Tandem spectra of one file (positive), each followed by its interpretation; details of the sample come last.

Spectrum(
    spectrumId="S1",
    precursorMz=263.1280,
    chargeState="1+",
    peak_list=[(185.0963, 100, "C13H13O+ (loss of C2H6O3)"), (167.0858, 46, "C13H11+ (loss of C2H8O4)"), (143.0858, 42, "C11H11+"), (203.1069, 34, "C13H15O2+ (loss of C2H4O2)"), (231.1018, 34, "C14H15O3+ (loss of CH4O)"), (129.0700, 30, "C10H9+"), (217.1227, 28, "C14H17O2+ (loss of CH2O2)"), (157.1016, 24, "C12H13+"), (141.0700, 14, "C11H9+"), (157.1219, 10), (121.1013, 9, "C9H13+"), (245.1538, 9), (263.1286, 7, "C15H19O4+ precursor"), (159.1172, 6, "C12H15+"), (249.1124, 5, "C14H17O4+ (loss of CH2)"), (99.0442, 5, "C5H7O2+"), (189.0905, 5, "C12H13O2+ (loss of C3H6O2)"), (123.0806, 5, "C8H11O+"), (203.1427, 4), (245.1176, 4, "C15H17O3+ (loss of H2O)"), (145.1014, 4, "C11H13+"), (161.0965, 4, "C11H13O+")]
)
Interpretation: The ion is C15H19O4+. Confidence 1.00. Eluted at 8.2 min.

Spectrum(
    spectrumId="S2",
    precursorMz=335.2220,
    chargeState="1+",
    peak_list=[(317.2111, 100, "C20H29O3+ (loss of H2O)"), (335.2215, 53, "C20H31O4+ precursor"), (305.2113, 52, "C19H29O3+ (loss of CH2O)"), (299.2004, 45, "C20H27O2+ (loss of 2 H2O)"), (243.1382, 41), (173.1326, 35, "C13H17+"), (219.1382, 31, "C14H19O2+"), (205.1225, 31, "C13H17O2+"), (95.0856, 27, "C7H11+"), (217.1227, 26, "C14H17O2+"), (159.1170, 23, "C12H15+"), (171.1169, 22, "C13H15+"), (167.0704, 20, "C9H11O3+"), (81.0701, 19, "C6H9+"), (119.0857, 18, "C9H11+"), (281.1902, 17, "C20H25O+ (loss of 3 H2O)"), (199.1483, 17, "C15H19+"), (133.1012, 16, "C10H13+"), (253.1953, 15, "C19H25+ (loss of CH6O4)"), (185.1326, 15, "C14H17+"), (109.1012, 14, "C8H13+"), (157.1014, 14, "C12H13+")]
)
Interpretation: Ion C20H31O4+, likely [M+H]+ of C20H30O4; structure open. Confidence 0.83. Eluted at 8.2 min.

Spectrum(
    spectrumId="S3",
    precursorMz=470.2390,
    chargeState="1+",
    peak_list=[(101.0598, 100, "C5H9O2+"), (435.2011, 48, "C23H31O8+ (loss of H2O + NH3)"), (89.0598, 47, "C4H9O2+"), (375.1825, 45), (421.1945, 43), (357.1700, 42, "C21H25O5+"), (403.1735, 42), (343.1546, 36, "C20H23O5+"), (93.0700, 34, "C7H9+"), (99.0443, 34, "C5H7O2+"), (315.1597, 32), (297.1488, 32), (107.0856, 32, "C8H11+"), (155.0705, 31, "C8H11O3+"), (121.1012, 31, "C9H13+"), (421.1462, 30), (133.0862, 28, "C6H13O3+"), (133.1012, 28, "C10H13+"), (135.0808, 28, "C9H11O+"), (385.1610, 28), (325.1437, 27, "C20H21O4+"), (81.0701, 27, "C6H9+")]
)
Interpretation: The ion is C23H36NO9+. Confidence 1.00. Eluted at 8.2 min.

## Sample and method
Source given for the study: environmental samples
Acquired on: Q Exactive
Study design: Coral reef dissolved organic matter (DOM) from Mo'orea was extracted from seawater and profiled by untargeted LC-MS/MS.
Method: Q Exactive LC-MS/MS, PPL extract
Setting: coral reef, Mo'orea
Material: seawater DOM (PPL extract)
Data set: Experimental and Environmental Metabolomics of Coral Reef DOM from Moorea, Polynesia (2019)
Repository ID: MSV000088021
